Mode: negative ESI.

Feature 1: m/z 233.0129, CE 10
[79.957, 2]
[153.056, 5] <C8H9O3- loss of SO3>
[160.918, 1]
[164.927, 1]
[233.013, 100] <C8H9O6S- precursor>
ID: Likely formula C8H10O6S ([M-H]-, ion C8H9O6S-).

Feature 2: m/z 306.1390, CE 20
[113.024, 2]
[131.071, 2]
[177.059, 3]
[219.106, 81] <C10H19O3S- loss of C3H5NO2>
[270.042, 2]
[270.947, 2]
[306.138, 100] <C13H24NO5S- precursor>
ID: Likely formula C13H25NO5S ([M-H]-, ion C13H24NO5S-).

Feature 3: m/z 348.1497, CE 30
[219.106, 100] <C10H19O3S->
[301.083, 5]
[348.149, 7] <C15H26NO6S- precursor>
ID: Likely formula C15H27NO6S ([M-H]-, ion C15H26NO6S-). Likely class: Carboxylic acids and derivatives.

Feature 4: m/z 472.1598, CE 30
[85.029, 2]
[113.024, 8] <C5H5O3->
[128.035, 28] <C5H6NO3->
[146.046, 7] <C5H8NO4->
[148.040, 5] <C8H6NO2->
[163.062, 3]
[221.093, 5] <C11H13N2O3->
[233.093, 21] <C12H13N2O3->
[275.115, 11]
[277.083, 3]
[300.110, 100]
[339.079, 3]
[343.116, 8] <C15H15N6O4->
[343.141, 7] <C17H19N4O4->
[360.168, 6] <C17H22N5O4->
[385.163, 41] <C18H21N6O4- loss of C2HNO3>
[386.146, 4] <C18H20N5O5- loss of C2H2N2O2>
[404.158, 76] <C18H22N5O6- loss of C2N2O>
[411.142, 12] <C19H19N6O5- loss of CH3NO2>
[429.153, 31] <C19H21N6O6- loss of HNCO>
[454.148, 2]
[472.158, 21] <C20H22N7O7- precursor>
ID: Likely formula C20H23N7O7 ([M-H]-, ion C20H22N7O7-). Likely class: Carboxylic acids and derivatives.
Chance of each structure for C20H23N7O7 [M-H]-: N=c1nc(O)c2c([nH]1)N=CC(CNc1ccc(C(=O)NC(CCC(=O)O)C(=O)O)cc1)N2CO 0.14; CN1C(=O)c2nc(N)nc(=O)n2CC1CNc1ccc(C(=O)NC(CCC(=O)O)C(=O)O)cc1 0.07; Nc1nc(O)c2c(n1)NC(CNc1ccc(C(=O)NC(CCC(=O)O)C(=O)O)cc1)CN2C=O 0.04; none of these 0.75

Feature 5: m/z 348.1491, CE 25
[219.106, 100] <C10H19O3S->
[220.109, 4]
[301.083, 2]
[348.148, 24] <C15H26NO6S- precursor>
ID: Likely formula C15H27NO6S ([M-H]-, ion C15H26NO6S-). Likely class: Carboxylic acids and derivatives.

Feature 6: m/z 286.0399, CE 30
[119.050, 12] <C8H7O->
[206.082, 100] <C11H12NO3- loss of SO3>
[207.066, 6] <C11H11O4- loss of HNO2S>
ID: Likely formula C11H13NO6S ([M-H]-, ion C11H12NO6S-).
Chance of each structure for C11H13NO6S [M-H]-: O=C(C=Cc1ccc(OS(=O)(=O)O)cc1)NCCO (in silico) 0.11; none of these 0.89

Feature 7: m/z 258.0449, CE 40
[58.030, 3]
[79.957, 10]
[107.050, 64] <C7H7O->
[119.050, 6] <C8H7O->
[178.087, 100] <C10H12NO2- loss of SO3>
ID: Likely formula C10H13NO5S ([M-H]-, ion C10H12NO5S-).

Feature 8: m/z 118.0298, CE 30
[90.035, 11] <C6H4N- loss of CO>
[91.019, 2]
[100.926, 1]
[118.030, 100] <C7H4NO- precursor>
ID: Likely formula C7H5NO ([M-H]-, ion C7H4NO-).
Chance of each structure for C7H5NO [M-H]-: 4-Hydroxybenzonitrile, N#Cc1ccc(O)cc1 0.32; 3-Cyanophenol, N#Cc1cccc(O)c1 0.12; 7-azabicyclo[4.2.0]octa-1(6),4,7-trien-2-one, O=C1CC=CC2=C1C=N2 0.05; none of these 0.51

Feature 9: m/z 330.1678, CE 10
[113.024, 1]
[295.130, 12] <C14H19N2O5- loss of H2O + NH3>
[312.157, 57] <C14H22N3O5- loss of H2O>
[313.160, 2]
[330.167, 100] <C14H24N3O6- precursor>
ID: Likely formula C14H25N3O6 ([M-H]-, ion C14H24N3O6-).
Chance of each structure for C14H25N3O6 [M-H]-: Asp-Val-Val, CC(C)C(NC(=O)C(NC(=O)C(N)CC(=O)O)C(C)C)C(=O)O 0.36; none of these 0.64

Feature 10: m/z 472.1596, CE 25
[113.024, 9] <C5H5O3->
[128.035, 19] <C5H6NO3->
[146.045, 4]
[175.024, 4]
[192.030, 2]
[233.093, 7] <C12H13N2O3->
[275.115, 4]
[300.110, 91]
[343.116, 20] <C15H15N6O4->
[343.141, 3]
[360.168, 2]
[385.163, 38] <C18H21N6O4- loss of C2HNO3>
[386.146, 3]
[404.158, 100] <C18H22N5O6- loss of C2N2O>
[405.160, 3]
[411.142, 13] <C19H19N6O5- loss of CH3NO2>
[429.153, 33] <C19H21N6O6- loss of HNCO>
[454.148, 7] <C20H20N7O6- loss of H2O>
[472.158, 93] <C20H22N7O7- precursor>
ID: Likely formula C20H23N7O7 ([M-H]-, ion C20H22N7O7-). Likely class: Carboxylic acids and derivatives.
Chance of each structure for C20H23N7O7 [M-H]-: N=c1nc(O)c2c([nH]1)N=CC(CNc1ccc(C(=O)NC(CCC(=O)O)C(=O)O)cc1)N2CO 0.14; CN1C(=O)c2nc(N)nc(=O)n2CC1CNc1ccc(C(=O)NC(CCC(=O)O)C(=O)O)cc1 0.07; Nc1nc(O)c2c(n1)NC(CNc1ccc(C(=O)NC(CCC(=O)O)C(=O)O)cc1)CN2C=O 0.04; none of these 0.75

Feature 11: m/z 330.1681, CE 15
[113.024, 3]
[213.088, 5] <C9H13N2O4->
[295.130, 72] <C14H19N2O5- loss of H2O + NH3>
[312.157, 100] <C14H22N3O5- loss of H2O>
[330.167, 55] <C14H24N3O6- precursor>
ID: Likely formula C14H25N3O6 ([M-H]-, ion C14H24N3O6-).
Chance of each structure for C14H25N3O6 [M-H]-: Asp-Val-Val, CC(C)C(NC(=O)C(NC(=O)C(N)CC(=O)O)C(C)C)C(=O)O 0.36; none of these 0.64

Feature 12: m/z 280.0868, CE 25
[79.957, 1]
[80.965, 1] <HO3S->
[106.981, 1] <C2H3O3S->
[124.007, 13] <C2H6NO3S->
[198.049, 1]
[200.010, 1]
[200.071, 1]
[212.002, 6]
[216.922, 1]
[234.933, 1]
[262.076, 1] <C10H16NO5S- loss of H2O>
[280.086, 100] <C10H18NO6S- precursor>
ID: Likely formula C9H17NO4S ([M+HCOO]-, ion C10H18NO6S-). Likely class: Carboxylic acids and derivatives. Another ion of the same compound would help confirm this.

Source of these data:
Organism listed for the study: Homo sapiens
Project: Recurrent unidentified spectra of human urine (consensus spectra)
